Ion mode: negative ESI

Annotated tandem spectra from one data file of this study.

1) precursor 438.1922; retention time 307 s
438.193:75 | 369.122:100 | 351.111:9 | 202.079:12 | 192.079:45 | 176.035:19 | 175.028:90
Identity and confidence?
C25H28NO6-; most likely C25H29NO6 as [M-H]-. No structure assigned. (p = 0.78).
Annotated peaks: 175.028 = C9H5NO3-• | 176.035 = C9H6NO3- | 192.079 = C11H12O3-• | 369.122 = C20H19NO6-• | 438.193 = C25H28NO6- precursor

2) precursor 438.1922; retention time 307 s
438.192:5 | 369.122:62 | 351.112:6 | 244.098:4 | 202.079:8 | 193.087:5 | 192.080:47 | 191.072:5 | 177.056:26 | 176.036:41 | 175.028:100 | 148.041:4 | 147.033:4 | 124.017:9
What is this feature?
C25H28NO6-; most likely C25H29NO6 as [M-H]-. No structure assigned. (p = 0.76).
Annotated peaks: 148.041 = C8H6NO2- | 175.028 = C9H5NO3-• | 176.036 = C9H6NO3- | 177.056 = C10H9O3- | 191.072 = C11H11O3- | 192.080 = C11H12O3-• | 193.087 = C11H13O3- | 244.098 = C14H14NO3- | 369.122 = C20H19NO6-• | 438.192 = C25H28NO6- precursor

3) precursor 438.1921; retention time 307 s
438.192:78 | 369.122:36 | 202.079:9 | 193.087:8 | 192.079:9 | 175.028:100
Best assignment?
C25H28NO6-; most likely C25H29NO6 as [M-H]-. No structure assigned. (p = 0.76).
Annotated peaks: 175.028 = C9H5NO3-• | 193.087 = C11H13O3- | 369.122 = C20H19NO6-• | 438.192 = C25H28NO6- precursor

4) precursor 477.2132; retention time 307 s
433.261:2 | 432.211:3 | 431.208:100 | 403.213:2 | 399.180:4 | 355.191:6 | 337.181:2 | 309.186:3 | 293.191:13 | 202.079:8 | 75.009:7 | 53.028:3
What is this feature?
Ion formula C25H33O9-; adduct and structure open. (p = 0.99).
Annotated peaks: 75.009 = C2H3O3- | 293.191 = C21H25O- | 355.191 = C22H27O4- | 431.208 = C24H31O7- (CH2O2 lost)

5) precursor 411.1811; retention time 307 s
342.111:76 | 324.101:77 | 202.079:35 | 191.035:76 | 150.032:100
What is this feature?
C24H27O6-; most likely C24H28O6 as [M-H]-. No structure assigned. (p = 0.72).
Annotated peaks: 150.032 = C8H6O3-• | 191.035 = C10H7O4- | 324.101 = C19H16O5-• | 342.111 = C19H18O6-•

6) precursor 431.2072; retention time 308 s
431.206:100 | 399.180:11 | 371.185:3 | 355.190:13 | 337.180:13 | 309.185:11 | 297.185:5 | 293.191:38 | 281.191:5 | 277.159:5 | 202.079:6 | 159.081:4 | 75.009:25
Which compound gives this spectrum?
C24H31O7-; most likely C24H32O7 as [M-H]-. No structure assigned. (p = 0.98).
Structure candidates for C24H32O7 [M-H]-, most likely first: Eplerenone hydroxy acid, COC(=O)C1CC2=CC(=O)CCC2(C)C23OC2CC2(C)C(CCC2(O)CCC(=O)O)C13: 34% | Chrolactomycin, C=C1C(=O)C2(OC)C(=O)OC34CC(C)C(C(=O)O)=CC3CCCC(C)CC(C)C1OC24: 8% | COC(=O)C1CC2=CC(=O)CCC2(C)C2=CC(O)C3(C)C(CCC3(O)CCC(=O)O)C21: 3% | none of these: 55%
Annotated peaks: 75.009 = C2H3O3- | 159.081 = C11H11O- | 277.159 = C20H21O- | 281.191 = C20H25O- | 293.191 = C21H25O- | 297.185 = C20H25O2- | 309.185 = C21H25O2- | 337.180 = C22H25O3- (C2H6O4 lost) | 431.206 = C24H31O7- precursor

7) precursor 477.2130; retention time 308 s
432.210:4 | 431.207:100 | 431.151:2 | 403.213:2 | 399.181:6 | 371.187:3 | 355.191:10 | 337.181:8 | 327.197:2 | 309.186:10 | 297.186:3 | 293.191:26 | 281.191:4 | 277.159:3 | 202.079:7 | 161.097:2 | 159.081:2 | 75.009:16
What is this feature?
Ion formula C25H33O9-; adduct and structure open. (p = 0.99).
Annotated peaks: 75.009 = C2H3O3- | 293.191 = C21H25O- | 309.186 = C21H25O2- | 337.181 = C22H25O3- | 355.191 = C22H27O4- | 399.181 = C23H27O6- (C2H6O3 lost) | 431.207 = C24H31O7- (CH2O2 lost)

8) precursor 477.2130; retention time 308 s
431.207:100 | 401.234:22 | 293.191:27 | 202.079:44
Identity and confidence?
Ion formula C25H33O9-; adduct and structure open. (p = 0.99).
Annotated peaks: 293.191 = C21H25O- | 431.207 = C24H31O7- (CH2O2 lost)

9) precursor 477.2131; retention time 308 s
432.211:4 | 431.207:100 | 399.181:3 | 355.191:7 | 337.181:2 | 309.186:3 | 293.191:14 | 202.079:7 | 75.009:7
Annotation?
Ion formula C25H33O9-; adduct and structure open. (p = 0.99).
Annotated peaks: 75.009 = C2H3O3- | 293.191 = C21H25O- | 355.191 = C22H27O4- | 431.207 = C24H31O7- (CH2O2 lost)

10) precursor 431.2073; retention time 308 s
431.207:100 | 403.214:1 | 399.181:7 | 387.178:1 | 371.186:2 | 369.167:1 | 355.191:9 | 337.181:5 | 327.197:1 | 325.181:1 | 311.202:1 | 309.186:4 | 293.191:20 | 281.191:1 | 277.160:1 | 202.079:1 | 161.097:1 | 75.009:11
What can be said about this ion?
Ion formula C24H31O7-; adduct and structure open. (p = 1.00).
Annotated peaks: 75.009 = C2H3O3- | 161.097 = C11H13O- | 277.160 = C20H21O- | 281.191 = C20H25O- | 293.191 = C21H25O- | 309.186 = C21H25O2- | 311.202 = C21H27O2- | 325.181 = C21H25O3- | 327.197 = C21H27O3- | 337.181 = C22H25O3- (C2H6O4 lost) | 355.191 = C22H27O4- (C2H4O3 lost) | 371.186 = C22H27O5- (C2H4O2 lost) | 399.181 = C23H27O6- (CH4O lost) | 431.207 = C24H31O7- precursor

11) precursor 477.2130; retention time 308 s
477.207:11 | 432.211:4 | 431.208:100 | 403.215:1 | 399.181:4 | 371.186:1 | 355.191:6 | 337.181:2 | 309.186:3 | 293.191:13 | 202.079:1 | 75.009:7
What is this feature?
Ion formula C25H33O9-; adduct and structure open. (p = 0.99).
Annotated peaks: 75.009 = C2H3O3- | 293.191 = C21H25O- | 355.191 = C22H27O4- | 431.208 = C24H31O7- (CH2O2 lost)

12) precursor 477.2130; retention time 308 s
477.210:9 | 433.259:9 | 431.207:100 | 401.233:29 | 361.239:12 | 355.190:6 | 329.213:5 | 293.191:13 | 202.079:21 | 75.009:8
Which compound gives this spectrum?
Ion formula C25H33O9-; adduct and structure open. (p = 0.99).
Annotated peaks: 75.009 = C2H3O3- | 293.191 = C21H25O- | 329.213 = C21H29O3- | 361.239 = C22H33O4- | 431.207 = C24H31O7- (CH2O2 lost) | 477.210 = C25H33O9- precursor

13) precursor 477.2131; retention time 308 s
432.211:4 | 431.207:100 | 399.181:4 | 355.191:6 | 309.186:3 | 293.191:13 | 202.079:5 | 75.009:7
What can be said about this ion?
Ion formula C25H33O9-; adduct and structure open. (p = 0.99).
Annotated peaks: 75.009 = C2H3O3- | 293.191 = C21H25O- | 355.191 = C22H27O4- | 399.181 = C23H27O6- (C2H6O3 lost) | 431.207 = C24H31O7- (CH2O2 lost)

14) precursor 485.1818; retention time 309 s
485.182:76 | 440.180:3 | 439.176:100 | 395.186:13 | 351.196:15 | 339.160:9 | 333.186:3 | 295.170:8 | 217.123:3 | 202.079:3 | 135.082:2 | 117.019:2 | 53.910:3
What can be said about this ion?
Ion formula C26H29O9-; adduct and structure open. (p = 1.00).
Annotated peaks: 295.170 = C20H23O2- | 339.160 = C21H23O4- | 351.196 = C23H27O3- | 395.186 = C24H27O5- (C2H2O4 lost) | 439.176 = C25H27O7- (CH2O2 lost) | 485.182 = C26H29O9- precursor

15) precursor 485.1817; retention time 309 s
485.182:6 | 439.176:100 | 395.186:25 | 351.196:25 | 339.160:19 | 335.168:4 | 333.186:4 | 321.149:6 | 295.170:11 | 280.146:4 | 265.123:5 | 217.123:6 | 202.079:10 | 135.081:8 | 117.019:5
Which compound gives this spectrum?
Ion formula C26H29O9-; adduct and structure open. (p = 1.00).
Annotated peaks: 117.019 = C4H5O4- | 135.081 = C9H11O- | 217.123 = C14H17O2- | 265.123 = C18H17O2- | 295.170 = C20H23O2- | 321.149 = C21H21O3- | 339.160 = C21H23O4- | 351.196 = C23H27O3- | 395.186 = C24H27O5- (C2H2O4 lost) | 439.176 = C25H27O7- (CH2O2 lost) | 485.182 = C26H29O9- precursor

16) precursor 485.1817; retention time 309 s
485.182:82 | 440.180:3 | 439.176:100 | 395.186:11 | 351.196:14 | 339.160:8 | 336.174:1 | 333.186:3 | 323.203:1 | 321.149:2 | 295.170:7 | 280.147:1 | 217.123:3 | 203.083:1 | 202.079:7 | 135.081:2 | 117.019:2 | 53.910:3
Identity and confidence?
Ion formula C26H29O9-; adduct and structure open. (p = 1.00).
Annotated peaks: 295.170 = C20H23O2- | 339.160 = C21H23O4- | 351.196 = C23H27O3- | 395.186 = C24H27O5- (C2H2O4 lost) | 439.176 = C25H27O7- (CH2O2 lost) | 485.182 = C26H29O9- precursor

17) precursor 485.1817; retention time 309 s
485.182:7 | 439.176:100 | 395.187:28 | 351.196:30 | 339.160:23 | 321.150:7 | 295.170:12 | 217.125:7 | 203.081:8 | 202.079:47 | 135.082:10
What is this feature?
Ion formula C26H29O9-; adduct and structure open. (p = 1.00).
Annotated peaks: 135.082 = C9H11O- | 295.170 = C20H23O2- | 321.150 = C21H21O3- | 339.160 = C21H23O4- | 351.196 = C23H27O3- | 395.187 = C24H27O5- (C2H2O4 lost) | 439.176 = C25H27O7- (CH2O2 lost) | 485.182 = C26H29O9- precursor

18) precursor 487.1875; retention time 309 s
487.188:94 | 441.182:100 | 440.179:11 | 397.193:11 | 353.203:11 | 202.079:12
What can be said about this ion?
Ion formula C28H27N2O6-; adduct and structure open. (p = 0.90).
Annotated peaks: 353.203 = C25H25N2- | 397.193 = C26H25N2O2- (C2H2O4 lost) | 441.182 = C27H25N2O4- (CH2O2 lost) | 487.188 = C28H27N2O6- precursor

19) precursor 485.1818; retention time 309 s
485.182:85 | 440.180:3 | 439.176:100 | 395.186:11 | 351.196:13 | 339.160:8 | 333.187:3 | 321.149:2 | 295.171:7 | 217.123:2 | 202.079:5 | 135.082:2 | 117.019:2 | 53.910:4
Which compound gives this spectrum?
Ion formula C26H29O9-; adduct and structure open. (p = 1.00).
Annotated peaks: 295.171 = C20H23O2- | 339.160 = C21H23O4- | 351.196 = C23H27O3- | 395.186 = C24H27O5- (C2H2O4 lost) | 439.176 = C25H27O7- (CH2O2 lost) | 485.182 = C26H29O9- precursor

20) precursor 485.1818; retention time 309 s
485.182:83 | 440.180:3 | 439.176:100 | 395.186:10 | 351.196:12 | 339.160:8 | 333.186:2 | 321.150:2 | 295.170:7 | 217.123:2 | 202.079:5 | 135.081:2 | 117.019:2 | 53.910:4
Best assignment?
Ion formula C26H29O9-; adduct and structure open. (p = 1.00).
Annotated peaks: 295.170 = C20H23O2- | 339.160 = C21H23O4- | 351.196 = C23H27O3- | 395.186 = C24H27O5- (C2H2O4 lost) | 439.176 = C25H27O7- (CH2O2 lost) | 485.182 = C26H29O9- precursor

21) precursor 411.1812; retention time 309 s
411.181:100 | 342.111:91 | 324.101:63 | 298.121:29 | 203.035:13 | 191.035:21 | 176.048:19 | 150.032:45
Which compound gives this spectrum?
C24H27O6-; most likely C24H28O6 as [M-H]-. No structure assigned. (p = 0.99).
Annotated peaks: 150.032 = C8H6O3-• | 176.048 = C10H8O3-• | 191.035 = C10H7O4- | 203.035 = C11H7O4- | 298.121 = C18H18O4-• | 324.101 = C19H16O5-• | 342.111 = C19H18O6-• | 411.181 = C24H27O6- precursor

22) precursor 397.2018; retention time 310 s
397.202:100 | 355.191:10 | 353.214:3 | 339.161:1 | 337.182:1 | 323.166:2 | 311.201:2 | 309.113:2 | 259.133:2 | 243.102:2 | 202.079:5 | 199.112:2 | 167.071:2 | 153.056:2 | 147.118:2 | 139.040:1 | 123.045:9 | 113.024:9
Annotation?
Ion formula C24H29O5-; adduct and structure open. (p = 1.00).
Annotated peaks: 113.024 = C5H5O3- | 123.045 = C7H7O2- | 139.040 = C7H7O3- | 147.118 = C11H15- | 153.056 = C8H9O3- | 167.071 = C9H11O3- | 199.112 = C14H15O- | 243.102 = C15H15O3- | 309.113 = C19H17O4- (C5H12O lost) | 311.201 = C21H27O2- (C3H2O3 lost) | 339.161 = C21H23O4- (C3H6O lost) | 355.191 = C22H27O4- (C2H2O lost) | 397.202 = C24H29O5- precursor

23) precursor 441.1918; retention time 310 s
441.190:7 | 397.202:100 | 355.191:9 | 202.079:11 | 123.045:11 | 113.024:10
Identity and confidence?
Ion formula C25H29O7-; adduct and structure open. (p = 1.00).
Annotated peaks: 113.024 = C5H5O3- | 123.045 = C7H7O2- | 355.191 = C22H27O4- (C3H2O3 lost) | 397.202 = C24H29O5- (CO2 lost) | 441.190 = C25H29O7- precursor

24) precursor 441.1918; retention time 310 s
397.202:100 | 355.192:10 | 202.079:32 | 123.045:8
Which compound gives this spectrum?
Ion formula C25H29O7-; adduct and structure open. (p = 1.00).
Annotated peaks: 123.045 = C7H7O2- | 355.192 = C22H27O4- (C3H2O3 lost) | 397.202 = C24H29O5- (CO2 lost)

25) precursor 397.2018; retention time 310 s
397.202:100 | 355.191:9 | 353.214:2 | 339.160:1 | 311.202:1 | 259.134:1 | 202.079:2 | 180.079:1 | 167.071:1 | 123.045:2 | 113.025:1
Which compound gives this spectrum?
Ion formula C24H29O5-; adduct and structure open. (p = 1.00).
Annotated peaks: 113.025 = C5H5O3- | 123.045 = C7H7O2- | 167.071 = C9H11O3- | 259.134 = C16H19O3- | 311.202 = C21H27O2- (C3H2O3 lost) | 339.160 = C21H23O4- (C3H6O lost) | 355.191 = C22H27O4- (C2H2O lost) | 397.202 = C24H29O5- precursor

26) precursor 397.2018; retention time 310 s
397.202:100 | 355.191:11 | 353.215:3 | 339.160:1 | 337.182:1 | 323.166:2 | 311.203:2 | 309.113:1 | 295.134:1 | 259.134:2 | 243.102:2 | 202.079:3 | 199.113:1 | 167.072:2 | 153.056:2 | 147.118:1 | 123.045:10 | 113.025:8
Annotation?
Ion formula C24H29O5-; adduct and structure open. (p = 1.00).
Annotated peaks: 113.025 = C5H5O3- | 123.045 = C7H7O2- | 147.118 = C11H15- | 153.056 = C8H9O3- | 167.072 = C9H11O3- | 199.113 = C14H15O- | 243.102 = C15H15O3- | 259.134 = C16H19O3- | 295.134 = C19H19O3- | 309.113 = C19H17O4- (C5H12O lost) | 323.166 = C21H23O3- (C3H6O2 lost) | 337.182 = C22H25O3- (C2H4O2 lost) | 339.160 = C21H23O4- (C3H6O lost) | 355.191 = C22H27O4- (C2H2O lost) | 397.202 = C24H29O5- precursor

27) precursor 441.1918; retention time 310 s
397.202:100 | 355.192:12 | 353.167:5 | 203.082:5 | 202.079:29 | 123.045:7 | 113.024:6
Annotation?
Ion formula C25H29O7-; adduct and structure open. (p = 1.00).
Annotated peaks: 113.024 = C5H5O3- | 123.045 = C7H7O2- | 355.192 = C22H27O4- (C3H2O3 lost) | 397.202 = C24H29O5- (CO2 lost)

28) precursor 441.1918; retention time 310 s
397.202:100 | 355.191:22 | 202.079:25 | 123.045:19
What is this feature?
Ion formula C25H29O7-; adduct and structure open. (p = 1.00).
Annotated peaks: 123.045 = C7H7O2- | 355.191 = C22H27O4- (C3H2O3 lost) | 397.202 = C24H29O5- (CO2 lost)

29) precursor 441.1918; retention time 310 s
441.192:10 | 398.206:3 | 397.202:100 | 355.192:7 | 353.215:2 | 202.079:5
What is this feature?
Ion formula C25H29O7-; adduct and structure open. (p = 1.00).
Annotated peaks: 355.192 = C22H27O4- (C3H2O3 lost) | 397.202 = C24H29O5- (CO2 lost) | 441.192 = C25H29O7- precursor
